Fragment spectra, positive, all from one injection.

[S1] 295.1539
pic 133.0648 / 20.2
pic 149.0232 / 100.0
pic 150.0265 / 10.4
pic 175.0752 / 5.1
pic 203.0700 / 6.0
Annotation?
Likely formula C16H22O5 ([M+H]+, ion C16H23O5+). Retention 4.7 min.
Assigned peaks: 133.0648 = C9H9O+; 149.0232 = C8H5O3+; 175.0752 = C11H11O2+

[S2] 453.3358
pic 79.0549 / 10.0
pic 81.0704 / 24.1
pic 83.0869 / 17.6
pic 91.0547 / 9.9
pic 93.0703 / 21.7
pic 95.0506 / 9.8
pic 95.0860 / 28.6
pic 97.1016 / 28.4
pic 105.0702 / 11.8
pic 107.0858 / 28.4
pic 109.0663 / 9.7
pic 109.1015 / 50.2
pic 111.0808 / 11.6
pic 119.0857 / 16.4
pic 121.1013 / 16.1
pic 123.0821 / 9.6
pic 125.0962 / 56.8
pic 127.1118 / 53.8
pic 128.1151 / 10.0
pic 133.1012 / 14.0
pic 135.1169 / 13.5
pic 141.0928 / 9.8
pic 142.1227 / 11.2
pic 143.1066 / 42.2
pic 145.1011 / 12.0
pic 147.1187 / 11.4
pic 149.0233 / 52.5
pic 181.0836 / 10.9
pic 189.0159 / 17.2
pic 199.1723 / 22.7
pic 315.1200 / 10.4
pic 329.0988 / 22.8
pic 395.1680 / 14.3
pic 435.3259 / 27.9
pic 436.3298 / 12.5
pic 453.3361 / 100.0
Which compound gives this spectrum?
Composition C30H45O3+; not identified further. Retention 5.1 min.
Assigned peaks: 79.0549 = C6H7+; 81.0704 = C6H9+; 91.0547 = C7H7+; 93.0703 = C7H9+; 95.0860 = C7H11+; 97.1016 = C7H13+; 105.0702 = C8H9+; 107.0858 = C8H11+; 109.1015 = C8H13+; 111.0808 = C7H11O+; 119.0857 = C9H11+; 127.1118 = C8H15O+; 133.1012 = C10H13+; 135.1169 = C10H15+; 143.1066 = C8H15O2+; 145.1011 = C11H13+; 149.0233 = C8H5O3+; 435.3259 = C30H43O2+; 453.3361 = C30H45O3+ precursor

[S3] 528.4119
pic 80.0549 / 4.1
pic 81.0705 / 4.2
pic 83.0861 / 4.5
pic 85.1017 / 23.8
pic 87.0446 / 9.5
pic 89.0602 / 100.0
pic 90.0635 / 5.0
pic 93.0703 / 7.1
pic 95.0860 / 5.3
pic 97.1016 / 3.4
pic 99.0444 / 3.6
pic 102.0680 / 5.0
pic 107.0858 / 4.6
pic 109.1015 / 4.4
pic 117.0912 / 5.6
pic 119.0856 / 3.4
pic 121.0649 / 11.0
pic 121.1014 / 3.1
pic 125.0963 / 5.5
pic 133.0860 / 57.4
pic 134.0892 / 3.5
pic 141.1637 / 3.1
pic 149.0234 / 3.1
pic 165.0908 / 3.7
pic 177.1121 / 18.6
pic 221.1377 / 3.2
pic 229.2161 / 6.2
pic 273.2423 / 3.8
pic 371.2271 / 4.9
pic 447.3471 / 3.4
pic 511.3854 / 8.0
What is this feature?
Likely formula C26H54O9 ([M+NH4]+, ion C26H58NO9+). Retention 5.2 min.
Chance of each structure for C26H54O9 [M+NH4]+: CCCCCCCCCCOCCOCCOCCOCCOCCOCCOCCOCCO 46%; CC(C)CCCCCCCOCCOCCOCCOCCOCCOCCOCCOCCO 5%; not listed 49%
Assigned peaks: 81.0705 = C6H9+; 83.0861 = C6H11+; 85.1017 = C6H13+; 87.0446 = C4H7O2+; 89.0602 = C4H9O2+; 93.0703 = C7H9+; 95.0860 = C7H11+; 107.0858 = C8H11+; 109.1015 = C8H13+; 117.0912 = C6H13O2+; 121.0649 = C8H9O+; 133.0860 = C6H13O3+; 177.1121 = C8H17O4+; 229.2161 = C14H29O2+; 371.2271 = C16H35O9+; 511.3854 = C26H55O9+

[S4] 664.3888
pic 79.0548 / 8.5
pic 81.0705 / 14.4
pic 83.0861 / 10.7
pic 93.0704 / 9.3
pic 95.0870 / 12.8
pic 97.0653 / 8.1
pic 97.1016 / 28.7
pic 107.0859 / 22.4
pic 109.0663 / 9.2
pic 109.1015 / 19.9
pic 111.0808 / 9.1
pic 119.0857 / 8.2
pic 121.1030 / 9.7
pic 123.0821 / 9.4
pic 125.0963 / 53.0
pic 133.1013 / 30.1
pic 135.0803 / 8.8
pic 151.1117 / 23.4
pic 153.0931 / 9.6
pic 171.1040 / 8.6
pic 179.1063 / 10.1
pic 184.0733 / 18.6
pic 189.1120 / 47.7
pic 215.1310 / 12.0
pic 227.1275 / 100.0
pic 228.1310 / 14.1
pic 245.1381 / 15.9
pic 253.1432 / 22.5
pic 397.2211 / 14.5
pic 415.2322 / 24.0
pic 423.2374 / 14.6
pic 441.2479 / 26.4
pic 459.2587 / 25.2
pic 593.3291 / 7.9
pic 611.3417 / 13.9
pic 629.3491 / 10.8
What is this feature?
Likely formula C32H54O13 ([M+NH4]+, ion C32H58NO13+). Retention 4.8 min.
Assigned peaks: 79.0548 = C6H7+; 81.0705 = C6H9+; 83.0861 = C6H11+; 93.0704 = C7H9+; 97.0653 = C6H9O+; 97.1016 = C7H13+; 107.0859 = C8H11+; 109.1015 = C8H13+; 111.0808 = C7H11O+; 119.0857 = C9H11+; 133.1013 = C10H13+; 151.1117 = C10H15O+; 179.1063 = C11H15O2+; 184.0733 = C9H12O4+•; 189.1120 = C9H17O4+; 215.1310 = C14H17NO+•; 227.1275 = C12H19O4+; 245.1381 = C12H21O5+; 253.1432 = C14H21O4+; 397.2211 = C21H33O7+; 415.2322 = C21H35O8+; 441.2479 = C23H37O8+; 459.2587 = C23H39O9+; 611.3417 = C32H51O11+

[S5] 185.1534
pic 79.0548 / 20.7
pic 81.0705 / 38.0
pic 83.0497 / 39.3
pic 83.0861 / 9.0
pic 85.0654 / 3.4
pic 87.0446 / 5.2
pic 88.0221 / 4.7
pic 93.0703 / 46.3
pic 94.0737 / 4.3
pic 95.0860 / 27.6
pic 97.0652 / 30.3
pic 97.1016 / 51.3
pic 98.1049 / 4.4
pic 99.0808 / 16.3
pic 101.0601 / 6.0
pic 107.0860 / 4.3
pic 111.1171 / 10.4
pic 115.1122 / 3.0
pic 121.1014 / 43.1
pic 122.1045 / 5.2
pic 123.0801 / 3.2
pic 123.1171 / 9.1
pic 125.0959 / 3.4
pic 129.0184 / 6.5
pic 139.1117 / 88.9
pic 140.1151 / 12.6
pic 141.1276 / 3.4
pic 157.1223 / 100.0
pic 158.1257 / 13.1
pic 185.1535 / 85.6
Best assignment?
Composition C11H21O2+; not identified further. Retention 5.1 min.
Assigned peaks: 79.0548 = C6H7+; 81.0705 = C6H9+; 83.0497 = C5H7O+; 83.0861 = C6H11+; 87.0446 = C4H7O2+; 93.0703 = C7H9+; 95.0860 = C7H11+; 97.0652 = C6H9O+; 97.1016 = C7H13+; 99.0808 = C6H11O+; 101.0601 = C5H9O2+; 107.0860 = C8H11+; 111.1171 = C8H15+; 123.1171 = C9H15+; 139.1117 = C9H15O+; 157.1223 = C9H17O2+; 185.1535 = C11H21O2+ precursor

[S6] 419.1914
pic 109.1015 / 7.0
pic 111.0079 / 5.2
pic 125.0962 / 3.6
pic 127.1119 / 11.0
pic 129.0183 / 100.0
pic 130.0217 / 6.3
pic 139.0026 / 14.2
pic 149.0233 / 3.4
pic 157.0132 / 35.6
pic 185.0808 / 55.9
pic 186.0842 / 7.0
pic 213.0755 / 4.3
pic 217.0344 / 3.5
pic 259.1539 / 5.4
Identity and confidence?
Level 4: C19H30O10 | [M+H]+. Retention 4.9 min.
Assigned peaks: 109.1015 = C8H13+; 111.0079 = C5H3O3+; 127.1119 = C8H15O+; 129.0183 = C5H5O4+; 157.0132 = C6H5O5+; 185.0808 = C9H13O4+; 213.0755 = C10H13O5+; 259.1539 = C13H23O5+

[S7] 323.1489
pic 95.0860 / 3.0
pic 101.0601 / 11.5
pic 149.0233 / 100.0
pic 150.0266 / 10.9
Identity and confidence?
Likely formula C17H22O6 ([M+H]+, ion C17H23O6+). Retention 4.7 min.
Assigned peaks: 101.0601 = C5H9O2+; 149.0233 = C8H5O3+

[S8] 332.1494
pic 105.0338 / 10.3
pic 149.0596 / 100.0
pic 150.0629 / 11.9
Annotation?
Best structure, with high confidence: Diethylene glycol dibenzoate, O=C(OCCOCCOC(=O)c1ccccc1)c1ccccc1 (C18H18O5, [M+NH4]+). Likely class: Benzene and substituted derivatives. Retention 5.2 min.
Chance of each structure for C18H18O5 [M+NH4]+: Diethylene glycol dibenzoate, O=C(OCCOCCOC(=O)c1ccccc1)c1ccccc1 97%; not listed 3%
Assigned peaks: 105.0338 = C7H5O+ benzoyl; 149.0596 = C9H9O2+

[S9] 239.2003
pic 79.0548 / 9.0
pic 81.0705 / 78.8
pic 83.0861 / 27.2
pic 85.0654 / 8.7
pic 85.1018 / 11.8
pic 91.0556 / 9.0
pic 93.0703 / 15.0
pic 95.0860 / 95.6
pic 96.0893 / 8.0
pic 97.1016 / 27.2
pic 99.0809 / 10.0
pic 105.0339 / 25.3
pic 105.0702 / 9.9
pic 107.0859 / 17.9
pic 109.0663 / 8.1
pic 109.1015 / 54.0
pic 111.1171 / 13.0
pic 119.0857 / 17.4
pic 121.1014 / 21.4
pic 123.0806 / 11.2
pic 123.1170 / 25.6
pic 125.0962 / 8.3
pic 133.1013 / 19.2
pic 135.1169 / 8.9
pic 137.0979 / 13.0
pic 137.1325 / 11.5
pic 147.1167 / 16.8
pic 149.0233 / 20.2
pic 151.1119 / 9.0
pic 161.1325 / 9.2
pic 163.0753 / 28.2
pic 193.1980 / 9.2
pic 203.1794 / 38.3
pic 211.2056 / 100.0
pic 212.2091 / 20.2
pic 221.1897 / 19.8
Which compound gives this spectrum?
Composition C15H27O2+; not identified further. Retention 4.6 min.
Assigned peaks: 79.0548 = C6H7+; 81.0705 = C6H9+; 83.0861 = C6H11+; 85.0654 = C5H9O+; 85.1018 = C6H13+; 93.0703 = C7H9+; 95.0860 = C7H11+; 97.1016 = C7H13+; 99.0809 = C6H11O+; 105.0702 = C8H9+; 107.0859 = C8H11+; 109.1015 = C8H13+; 111.1171 = C8H15+; 119.0857 = C9H11+; 123.1170 = C9H15+; 135.1169 = C10H15+; 137.1325 = C10H17+; 151.1119 = C10H15O+; 161.1325 = C12H17+; 203.1794 = C15H23+; 211.2056 = C14H27O+; 221.1897 = C15H25O+

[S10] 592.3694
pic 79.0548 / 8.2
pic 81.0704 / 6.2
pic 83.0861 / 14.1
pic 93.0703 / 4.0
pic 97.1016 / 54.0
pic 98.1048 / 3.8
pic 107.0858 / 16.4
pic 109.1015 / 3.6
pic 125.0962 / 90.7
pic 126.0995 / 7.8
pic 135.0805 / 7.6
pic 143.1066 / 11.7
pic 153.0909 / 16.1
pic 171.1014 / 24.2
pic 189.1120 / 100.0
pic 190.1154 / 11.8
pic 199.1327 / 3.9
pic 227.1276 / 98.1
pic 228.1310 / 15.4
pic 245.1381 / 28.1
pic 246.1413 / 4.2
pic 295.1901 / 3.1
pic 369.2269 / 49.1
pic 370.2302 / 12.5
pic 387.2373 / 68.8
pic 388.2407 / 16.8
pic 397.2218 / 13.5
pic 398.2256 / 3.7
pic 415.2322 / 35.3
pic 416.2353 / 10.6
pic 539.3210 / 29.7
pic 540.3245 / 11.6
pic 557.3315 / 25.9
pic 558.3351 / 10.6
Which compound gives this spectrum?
Likely formula C29H50O11 ([M+NH4]+, ion C29H54NO11+). Retention 4.8 min.
Assigned peaks: 79.0548 = C6H7+; 81.0704 = C6H9+; 83.0861 = C6H11+; 97.1016 = C7H13+; 107.0858 = C8H11+; 143.1066 = C8H15O2+; 153.0909 = C9H13O2+; 171.1014 = C9H15O3+; 189.1120 = C9H17O4+; 227.1276 = C12H19O4+; 245.1381 = C12H21O5+; 369.2269 = C20H33O6+; 387.2373 = C20H35O7+; 415.2322 = C21H35O8+; 539.3210 = C29H47O9+; 557.3315 = C29H49O10+

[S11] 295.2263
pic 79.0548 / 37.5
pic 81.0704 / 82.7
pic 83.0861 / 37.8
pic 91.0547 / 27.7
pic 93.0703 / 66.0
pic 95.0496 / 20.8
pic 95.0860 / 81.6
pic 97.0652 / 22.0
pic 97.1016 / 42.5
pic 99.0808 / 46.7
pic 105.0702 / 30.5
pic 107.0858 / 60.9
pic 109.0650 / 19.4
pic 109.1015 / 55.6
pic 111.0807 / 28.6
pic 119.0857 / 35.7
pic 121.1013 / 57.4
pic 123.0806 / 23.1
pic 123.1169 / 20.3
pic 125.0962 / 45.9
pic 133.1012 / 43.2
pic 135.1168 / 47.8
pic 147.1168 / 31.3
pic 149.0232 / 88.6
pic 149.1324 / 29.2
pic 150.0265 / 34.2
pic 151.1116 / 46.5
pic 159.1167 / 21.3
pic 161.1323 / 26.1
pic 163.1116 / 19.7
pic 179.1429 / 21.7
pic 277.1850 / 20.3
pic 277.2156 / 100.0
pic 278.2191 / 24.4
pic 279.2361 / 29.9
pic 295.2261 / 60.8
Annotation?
Composition C18H31O3+; not identified further. Retention 5.0 min.
Assigned peaks: 79.0548 = C6H7+; 81.0704 = C6H9+; 83.0861 = C6H11+; 91.0547 = C7H7+; 93.0703 = C7H9+; 95.0496 = C6H7O+; 95.0860 = C7H11+; 97.0652 = C6H9O+; 97.1016 = C7H13+; 99.0808 = C6H11O+; 105.0702 = C8H9+; 107.0858 = C8H11+; 109.0650 = C7H9O+; 109.1015 = C8H13+; 111.0807 = C7H11O+; 119.0857 = C9H11+; 123.1169 = C9H15+; 133.1012 = C10H13+; 135.1168 = C10H15+; 147.1168 = C11H15+; 149.1324 = C11H17+; 151.1116 = C10H15O+; 159.1167 = C12H15+; 161.1323 = C12H17+; 163.1116 = C11H15O+; 179.1429 = C12H19O+; 277.2156 = C18H29O2+; 295.2261 = C18H31O3+ precursor

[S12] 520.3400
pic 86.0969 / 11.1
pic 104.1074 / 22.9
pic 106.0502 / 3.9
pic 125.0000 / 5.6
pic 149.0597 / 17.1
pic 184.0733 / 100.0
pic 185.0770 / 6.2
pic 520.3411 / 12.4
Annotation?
Level 3: LPC 18:2 | C26H50NO7P | [M+H]+. Retention 5.1 min.
Assigned peaks: 86.0969 = C5H12N+; 104.1074 = C5H14NO+; 125.0000 = C2H6O4P+; 149.0597 = C9H9O2+; 184.0733 = C5H15NO4P+; 520.3411 = C26H51NO7P+ precursor

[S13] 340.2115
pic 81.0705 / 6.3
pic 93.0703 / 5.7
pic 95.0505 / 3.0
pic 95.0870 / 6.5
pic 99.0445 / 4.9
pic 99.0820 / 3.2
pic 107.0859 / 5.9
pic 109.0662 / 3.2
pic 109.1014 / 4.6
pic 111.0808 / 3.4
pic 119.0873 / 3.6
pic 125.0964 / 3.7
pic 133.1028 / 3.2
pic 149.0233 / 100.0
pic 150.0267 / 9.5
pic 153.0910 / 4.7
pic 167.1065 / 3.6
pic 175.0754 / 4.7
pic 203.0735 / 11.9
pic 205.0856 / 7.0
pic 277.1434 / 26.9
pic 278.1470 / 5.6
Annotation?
Likely formula C18H26O5 ([M+NH4]+, ion C18H30NO5+). Likely class: Benzene and substituted derivatives. Retention 4.6 min.
Assigned peaks: 81.0705 = C6H9+; 93.0703 = C7H9+; 99.0445 = C5H7O2+; 107.0859 = C8H11+; 109.1014 = C8H13+; 149.0233 = C8H5O3+; 153.0910 = C9H13O2+; 175.0754 = C11H11O2+; 277.1434 = C16H21O4+

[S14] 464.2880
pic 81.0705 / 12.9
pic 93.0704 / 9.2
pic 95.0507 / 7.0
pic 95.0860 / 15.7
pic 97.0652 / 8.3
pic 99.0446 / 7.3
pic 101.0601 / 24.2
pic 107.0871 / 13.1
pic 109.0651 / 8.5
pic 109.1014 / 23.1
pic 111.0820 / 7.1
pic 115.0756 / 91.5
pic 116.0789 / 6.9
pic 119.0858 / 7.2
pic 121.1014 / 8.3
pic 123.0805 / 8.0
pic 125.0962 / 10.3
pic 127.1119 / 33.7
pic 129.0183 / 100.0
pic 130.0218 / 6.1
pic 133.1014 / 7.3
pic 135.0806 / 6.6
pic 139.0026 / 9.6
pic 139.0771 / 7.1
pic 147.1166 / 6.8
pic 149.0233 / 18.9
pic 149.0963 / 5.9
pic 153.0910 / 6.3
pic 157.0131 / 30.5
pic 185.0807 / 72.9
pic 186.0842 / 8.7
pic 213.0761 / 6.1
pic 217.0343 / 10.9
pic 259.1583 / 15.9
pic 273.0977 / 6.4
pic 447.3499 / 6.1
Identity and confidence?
Likely formula C22H38O9 ([M+NH4]+, ion C22H42NO9+). Retention 5.1 min.
Assigned peaks: 81.0705 = C6H9+; 93.0704 = C7H9+; 95.0860 = C7H11+; 97.0652 = C6H9O+; 99.0446 = C5H7O2+; 101.0601 = C5H9O2+; 109.0651 = C7H9O+; 109.1014 = C8H13+; 115.0756 = C6H11O2+; 119.0858 = C9H11+; 127.1119 = C8H15O+; 129.0183 = C5H5O4+; 133.1014 = C10H13+; 147.1166 = C11H15+; 149.0233 = C8H5O3+; 149.0963 = C10H13O+; 153.0910 = C9H13O2+; 157.0131 = C6H5O5+; 185.0807 = C9H13O4+; 213.0761 = C10H13O5+; 217.0343 = C8H9O7+

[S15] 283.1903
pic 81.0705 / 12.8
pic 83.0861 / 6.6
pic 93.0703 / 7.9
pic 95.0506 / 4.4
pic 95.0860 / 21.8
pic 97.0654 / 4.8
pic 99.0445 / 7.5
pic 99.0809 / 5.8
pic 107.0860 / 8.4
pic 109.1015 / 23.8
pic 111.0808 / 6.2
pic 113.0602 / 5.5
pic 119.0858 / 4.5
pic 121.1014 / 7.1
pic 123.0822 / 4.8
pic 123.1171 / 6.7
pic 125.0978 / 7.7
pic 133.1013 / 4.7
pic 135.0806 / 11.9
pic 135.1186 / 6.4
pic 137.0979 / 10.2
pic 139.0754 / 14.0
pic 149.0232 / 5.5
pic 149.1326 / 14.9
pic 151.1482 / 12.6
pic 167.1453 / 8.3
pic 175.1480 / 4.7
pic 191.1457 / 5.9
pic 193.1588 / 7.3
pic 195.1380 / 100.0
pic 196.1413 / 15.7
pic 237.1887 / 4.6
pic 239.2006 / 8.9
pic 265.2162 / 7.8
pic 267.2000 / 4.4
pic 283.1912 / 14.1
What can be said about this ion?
Likely formula C16H26O4 ([M+H]+, ion C16H27O4+). Retention 5.1 min.
Assigned peaks: 81.0705 = C6H9+; 83.0861 = C6H11+; 93.0703 = C7H9+; 95.0860 = C7H11+; 97.0654 = C6H9O+; 99.0445 = C5H7O2+; 99.0809 = C6H11O+; 107.0860 = C8H11+; 109.1015 = C8H13+; 111.0808 = C7H11O+; 113.0602 = C6H9O2+; 119.0858 = C9H11+; 123.1171 = C9H15+; 133.1013 = C10H13+; 139.0754 = C8H11O2+; 149.1326 = C11H17+; 151.1482 = C11H19+; 175.1480 = C13H19+; 193.1588 = C13H21O+; 195.1380 = C12H19O2+; 239.2006 = C15H27O2+; 283.1912 = C16H27O4+ precursor

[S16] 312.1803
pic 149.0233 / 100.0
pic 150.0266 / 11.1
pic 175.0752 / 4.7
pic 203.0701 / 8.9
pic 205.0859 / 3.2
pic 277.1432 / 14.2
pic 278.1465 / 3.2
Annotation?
Likely formula C16H22O5 ([M+NH4]+, ion C16H26NO5+). Retention 4.6 min.
Assigned peaks: 149.0233 = C8H5O3+; 277.1432 = C16H21O4+

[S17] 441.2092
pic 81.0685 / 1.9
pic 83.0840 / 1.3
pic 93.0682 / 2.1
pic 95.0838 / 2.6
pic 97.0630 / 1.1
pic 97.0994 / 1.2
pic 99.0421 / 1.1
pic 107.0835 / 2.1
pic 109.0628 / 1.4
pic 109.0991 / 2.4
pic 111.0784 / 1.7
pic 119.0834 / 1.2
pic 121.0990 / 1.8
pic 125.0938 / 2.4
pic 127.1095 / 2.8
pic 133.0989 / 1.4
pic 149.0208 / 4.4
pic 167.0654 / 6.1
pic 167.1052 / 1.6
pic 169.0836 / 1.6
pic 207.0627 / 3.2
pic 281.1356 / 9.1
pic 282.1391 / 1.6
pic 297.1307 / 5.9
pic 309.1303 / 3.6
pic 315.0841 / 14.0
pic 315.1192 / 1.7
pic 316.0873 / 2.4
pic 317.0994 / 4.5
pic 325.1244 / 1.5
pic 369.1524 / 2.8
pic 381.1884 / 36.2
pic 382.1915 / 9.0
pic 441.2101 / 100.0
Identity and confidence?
Likely formula C20H34O9 ([M+Na]+, ion C20H34NaO9+). Retention 5.0 min.
Assigned peaks: 111.0784 = C5H12NaO+; 149.0208 = C6H6NaO3+; 167.1052 = C8H16NaO2+; 169.0836 = C7H14NaO3+; 207.0627 = C9H12NaO4+; 281.1356 = C13H22NaO5+; 297.1307 = C13H22NaO6+; 309.1303 = C14H22NaO6+; 369.1524 = C16H26NaO8+; 381.1884 = C18H30NaO7+; 441.2101 = C20H34NaO9+ precursor

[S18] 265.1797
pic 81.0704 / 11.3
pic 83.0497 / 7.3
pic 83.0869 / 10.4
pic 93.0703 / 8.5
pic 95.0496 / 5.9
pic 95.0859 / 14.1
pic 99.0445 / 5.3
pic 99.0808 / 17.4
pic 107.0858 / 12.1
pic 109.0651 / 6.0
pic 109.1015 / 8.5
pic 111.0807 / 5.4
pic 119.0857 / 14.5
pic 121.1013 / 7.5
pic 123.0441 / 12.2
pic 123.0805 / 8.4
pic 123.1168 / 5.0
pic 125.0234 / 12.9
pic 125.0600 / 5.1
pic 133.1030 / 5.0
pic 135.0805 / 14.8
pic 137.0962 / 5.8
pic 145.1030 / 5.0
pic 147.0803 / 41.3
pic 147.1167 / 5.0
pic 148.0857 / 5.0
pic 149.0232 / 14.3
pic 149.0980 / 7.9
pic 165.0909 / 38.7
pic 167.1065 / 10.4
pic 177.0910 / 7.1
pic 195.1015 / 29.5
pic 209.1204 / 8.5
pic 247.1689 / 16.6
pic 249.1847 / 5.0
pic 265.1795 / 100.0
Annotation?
Composition C16H25O3+; not identified further. Retention 5.1 min.
Assigned peaks: 81.0704 = C6H9+; 83.0497 = C5H7O+; 93.0703 = C7H9+; 95.0496 = C6H7O+; 95.0859 = C7H11+; 99.0445 = C5H7O2+; 99.0808 = C6H11O+; 107.0858 = C8H11+; 109.0651 = C7H9O+; 109.1015 = C8H13+; 111.0807 = C7H11O+; 119.0857 = C9H11+; 123.0441 = C7H7O2+; 123.1168 = C9H15+; 125.0234 = C6H5O3+; 125.0600 = C7H9O2+; 137.0962 = C9H13O+; 147.0803 = C10H11O+; 147.1167 = C11H15+; 165.0909 = C10H13O2+; 167.1065 = C10H15O2+; 177.0910 = C11H13O2+; 195.1015 = C11H15O3+; 247.1689 = C16H23O2+; 265.1795 = C16H25O3+ precursor

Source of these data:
Source given for the study: Bike
Acquired on: Q Exactive
Study design: The design has no defined comparison groups, and sample sites are only known from plate positions.
Preparation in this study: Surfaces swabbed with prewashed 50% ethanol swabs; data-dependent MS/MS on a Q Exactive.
Extract: 50% ethanol swab
Setting: bike and helmet surfaces
Material: swab of bike, helmet or lock surface
Dataset: Wide MS Course Human Habitat Group 1
